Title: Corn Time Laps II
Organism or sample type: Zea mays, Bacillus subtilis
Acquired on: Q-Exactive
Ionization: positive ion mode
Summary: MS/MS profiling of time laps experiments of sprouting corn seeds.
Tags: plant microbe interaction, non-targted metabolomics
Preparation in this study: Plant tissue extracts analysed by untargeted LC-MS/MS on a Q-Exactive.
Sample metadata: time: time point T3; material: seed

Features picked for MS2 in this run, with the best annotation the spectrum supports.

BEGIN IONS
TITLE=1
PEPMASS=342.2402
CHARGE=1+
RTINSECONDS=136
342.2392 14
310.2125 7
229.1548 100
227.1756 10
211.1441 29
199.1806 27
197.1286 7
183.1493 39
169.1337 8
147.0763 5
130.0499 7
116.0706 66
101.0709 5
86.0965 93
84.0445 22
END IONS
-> Likely formula C17H31N3O4 ([M+H]+, ion C17H32N3O4+).
Annotated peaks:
- 84.0445: C4H6NO+
- 86.0965: C5H12N+
- 101.0709: C4H9N2O+
- 116.0706: C5H10NO2+
- 130.0499: C5H8NO3+
- 147.0763: C5H11N2O3+ (loss of C12H21NO)
- 169.1337: C9H17N2O+ (loss of C8H15NO3)
- 183.1493: C10H19N2O+ (loss of C7H13NO3)
- 197.1286: C10H17N2O2+ (loss of C7H15NO2)
- 199.1806: C11H23N2O+ (loss of C6H9NO3)
- 211.1441: C11H19N2O2+ (loss of C6H13NO2)
- 227.1756: C12H23N2O2+ (loss of C5H9NO2)
- 229.1548: C11H21N2O3+ (loss of C6H11NO)
- 310.2125: C16H28N3O3+ (loss of CH4O)
- 342.2392: C17H32N3O4+ precursor

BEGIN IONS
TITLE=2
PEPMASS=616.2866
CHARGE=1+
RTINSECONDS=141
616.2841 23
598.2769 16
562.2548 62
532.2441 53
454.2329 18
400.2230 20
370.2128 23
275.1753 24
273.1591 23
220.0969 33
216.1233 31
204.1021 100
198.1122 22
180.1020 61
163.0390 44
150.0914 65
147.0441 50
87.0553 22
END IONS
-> Likely formula C31H41N3O10 ([M+H]+, ion C31H42N3O10+).
Possible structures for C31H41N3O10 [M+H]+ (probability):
- O=C(C=Cc1ccc(O)cc1)NCCCN(CCCCNCC(=O)C(O)C(O)C(O)CO)C(=O)C=Cc1ccc(O)c(O)c1 (in silico), p=0.12
- other, p=0.88
Annotated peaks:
- 87.0553: C3H7N2O+
- 147.0441: C9H7O2+
- 150.0914: C9H12NO+
- 163.0390: C9H7O3+
- 180.1020: C10H14NO2+
- 198.1122: C10H16NO3+
- 204.1021: C12H14NO2+
- 216.1233: C10H18NO4+
- 220.0969: C12H14NO3+
- 273.1591: C16H21N2O2+
- 275.1753: C16H23N2O2+
- 370.2128: C21H28N3O3+
- 400.2230: C22H30N3O4+
- 454.2329: C25H32N3O5+ (loss of C6H10O5)
- 532.2441: C30H34N3O6+ (loss of CH8O4)
- 562.2548: C31H36N3O7+ (loss of 3 H2O)
- 598.2769: C31H40N3O9+ (loss of H2O)
- 616.2841: C31H42N3O10+ precursor

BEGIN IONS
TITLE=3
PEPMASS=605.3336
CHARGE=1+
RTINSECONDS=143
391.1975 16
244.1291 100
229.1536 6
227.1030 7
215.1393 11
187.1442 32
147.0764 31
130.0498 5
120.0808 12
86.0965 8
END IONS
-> Likely formula C29H44N6O8 ([M+H]+, ion C29H45N6O8+).
Annotated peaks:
- 86.0965: C5H12N+
- 120.0808: C8H10N+
- 130.0498: C5H8NO3+
- 147.0764: C5H11N2O3+
- 187.1442: C9H19N2O2+
- 215.1393: C10H19N2O3+
- 244.1291: C10H18N3O4+
- 391.1975: C19H27N4O5+

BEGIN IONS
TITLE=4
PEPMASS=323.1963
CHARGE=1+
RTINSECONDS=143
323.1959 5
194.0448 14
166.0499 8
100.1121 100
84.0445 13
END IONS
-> Best ion formula, uncertain: C17H27N2O4+.
Annotated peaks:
- 84.0445: C4H6NO+
- 100.1121: C6H14N+
- 166.0499: C8H8NO3+ (loss of C9H19NO)
- 194.0448: C9H8NO4+ (loss of C8H19N)
- 323.1959: C17H27N2O4+ precursor

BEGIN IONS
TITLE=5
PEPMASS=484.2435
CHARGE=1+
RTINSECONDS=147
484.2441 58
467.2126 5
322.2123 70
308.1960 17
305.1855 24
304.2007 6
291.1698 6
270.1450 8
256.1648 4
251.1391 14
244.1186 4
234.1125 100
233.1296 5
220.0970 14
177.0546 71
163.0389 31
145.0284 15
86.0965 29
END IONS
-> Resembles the [M+H]+ spectrum of Coumaroyl,Caffeoyl-spermidine (O=C(C=Cc1ccc(O)c(O)c1)NCCCCNCCCNC(=O)C=Cc1ccc(O)cc1, m/z 454.2336); the precursor differs by +CH2O. So [M+H]+ of C26H33N3O6. The scaffold is a hypothesis.
Annotated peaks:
- 163.0389: C9H7O3+
- 177.0546: C10H9O3+
- 220.0970: C12H14NO3+
- 234.1125: C13H16NO3+
- 305.1855: C17H25N2O3+ (loss of C9H9NO3)
- 308.1960: C16H26N3O3+ (loss of C10H8O3)
- 322.2123: C17H28N3O3+ (loss of C9H6O3)
- 484.2441: C26H34N3O6+ precursor

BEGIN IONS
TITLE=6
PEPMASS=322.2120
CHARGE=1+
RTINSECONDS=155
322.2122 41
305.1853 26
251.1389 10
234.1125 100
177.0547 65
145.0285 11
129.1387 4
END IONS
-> The ion is C17H28N3O3+.
Annotated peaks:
- 129.1387: C7H17N2+ (loss of C10H11NO3)
- 145.0285: C9H5O2+ (loss of C8H23N3O)
- 177.0547: C10H9O3+ (loss of C7H19N3)
- 234.1125: C13H16NO3+ (loss of C4H12N2)
- 251.1389: C13H19N2O3+ (loss of C4H9N)
- 305.1853: C17H25N2O3+ (loss of NH3)
- 322.2122: C17H28N3O3+ precursor

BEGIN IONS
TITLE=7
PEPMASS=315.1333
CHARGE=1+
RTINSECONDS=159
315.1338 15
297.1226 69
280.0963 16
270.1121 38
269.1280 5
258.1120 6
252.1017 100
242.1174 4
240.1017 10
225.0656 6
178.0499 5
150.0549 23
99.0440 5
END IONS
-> Likely formula C17H18N2O4 ([M+H]+, ion C17H19N2O4+).
Annotated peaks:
- 99.0440: C5H7O2+
- 150.0549: C8H8NO2+ (loss of C9H11NO2)
- 178.0499: C9H8NO3+ (loss of C8H11NO)
- 225.0656: C13H9N2O2+ (loss of C4H10O2)
- 240.1017: C15H14NO2+ (loss of C2H5NO2)
- 242.1174: C15H16NO2+ (loss of C2H3NO2)
- 252.1017: C16H14NO2+ (loss of CH5NO2)
- 258.1120: C15H16NO3+ (loss of C2H3NO)
- 269.1280: C16H17N2O2+ (loss of CH2O2)
- 270.1121: C16H16NO3+ (loss of CH3NO)
- 280.0963: C17H14NO3+ (loss of H2O + NH3)
- 297.1226: C17H17N2O3+ (loss of H2O)
- 315.1338: C17H19N2O4+ precursor

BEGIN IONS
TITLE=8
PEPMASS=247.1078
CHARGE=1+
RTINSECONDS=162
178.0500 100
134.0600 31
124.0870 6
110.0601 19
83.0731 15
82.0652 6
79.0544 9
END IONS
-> Best ion formula, uncertain: C13H15N2O3+.
Possible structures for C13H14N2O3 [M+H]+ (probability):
- COc1cc2c(cc1O)N=CC1CCCN1C2=O, p=0.10
- COc1ccc2c(c1)C(=O)N1CCCC1C(=O)N2, p=0.05
- other, p=0.85
Annotated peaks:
- 79.0544: C6H7+ (loss of C7H8N2O3)
- 82.0652: C5H8N+ (loss of C8H7NO3)
- 110.0601: C6H8NO+ (loss of C7H7NO2)
- 134.0600: C8H8NO+ (loss of C5H7NO2)
- 178.0500: C9H8NO3+ (loss of C4H7N)

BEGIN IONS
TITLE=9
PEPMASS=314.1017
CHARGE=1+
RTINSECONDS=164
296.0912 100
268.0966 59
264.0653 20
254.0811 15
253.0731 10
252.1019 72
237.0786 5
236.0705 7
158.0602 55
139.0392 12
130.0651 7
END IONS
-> Likely formula C17H15NO5 ([M+H]+, ion C17H16NO5+).
Annotated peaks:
- 130.0651: C9H8N+ (loss of C8H8O5)
- 139.0392: C7H7O3+ (loss of C10H9NO2)
- 158.0602: C10H8NO+ (loss of C7H8O4)
- 236.0705: C15H10NO2+ (loss of C2H6O3)
- 252.1019: C16H14NO2+ (loss of CH2O3)
- 254.0811: C15H12NO3+ (loss of C2H4O2)
- 264.0653: C16H10NO3+ (loss of CH6O2)
- 268.0966: C16H14NO3+ (loss of CH2O2)
- 296.0912: C17H14NO4+ (loss of H2O)

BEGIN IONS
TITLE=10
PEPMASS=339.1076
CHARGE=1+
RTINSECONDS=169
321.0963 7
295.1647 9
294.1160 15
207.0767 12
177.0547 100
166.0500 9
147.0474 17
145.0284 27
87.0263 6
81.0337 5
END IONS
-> The ion is C16H19O8+. Class: Cinnamic acids and derivatives.
Annotated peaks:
- 81.0337: C5H5O+
- 145.0284: C9H5O2+ (loss of C7H14O6)
- 177.0547: C10H9O3+ (loss of C6H10O5)
- 321.0963: C16H17O7+ (loss of H2O)

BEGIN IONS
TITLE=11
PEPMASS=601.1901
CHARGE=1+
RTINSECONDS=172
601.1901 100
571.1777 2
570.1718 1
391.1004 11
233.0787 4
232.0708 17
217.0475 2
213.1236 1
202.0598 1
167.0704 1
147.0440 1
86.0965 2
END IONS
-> Likely formula C28H34O13 ([M+Na]+, ion C28H34NaO13+).
Possible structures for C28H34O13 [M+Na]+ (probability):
- COc1cc(C=CC(=O)OCC2OC(Oc3c(OC)cc(C=CCO)cc3OC)C(O)C(O)C2O)cc(OC)c1O (in silico), p=0.18
- other, p=0.82
Annotated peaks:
- 147.0440: C9H7O2+
- 167.0704: C9H11O3+
- 217.0475: C10H10NaO4+
- 232.0708: C11H13NaO4+•
- 233.0787: C11H14NaO4+
- 571.1777: C27H32NaO12+ (loss of CH2O)
- 601.1901: C28H34NaO13+ precursor

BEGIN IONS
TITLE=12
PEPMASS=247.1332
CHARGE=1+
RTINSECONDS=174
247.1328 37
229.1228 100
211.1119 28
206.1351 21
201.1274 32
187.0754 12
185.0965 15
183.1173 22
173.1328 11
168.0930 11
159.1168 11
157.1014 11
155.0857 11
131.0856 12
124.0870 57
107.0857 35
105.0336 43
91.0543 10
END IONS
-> The ion is C15H19O3+.
Annotated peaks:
- 91.0543: C7H7+ (loss of C8H12O3)
- 105.0336: C7H5O+ (loss of C8H14O2)
- 107.0857: C8H11+ (loss of C7H8O3)
- 131.0856: C10H11+ (loss of C5H8O3)
- 155.0857: C12H11+ (loss of C3H8O3)
- 157.1014: C12H13+ (loss of C3H6O3)
- 159.1168: C12H15+ (loss of C3H4O3)
- 168.0930: C13H12+•
- 173.1328: C13H17+ (loss of C2H2O3)
- 183.1173: C14H15+ (loss of CH2O2 + H2O)
- 185.0965: C13H13O+ (loss of C2H6O2)
- 187.0754: C12H11O2+ (loss of C3H8O)
- 201.1274: C14H17O+ (loss of CH2O2)
- 211.1119: C15H15O+ (loss of 2 H2O)
- 229.1228: C15H17O2+ (loss of H2O)
- 247.1328: C15H19O3+ precursor
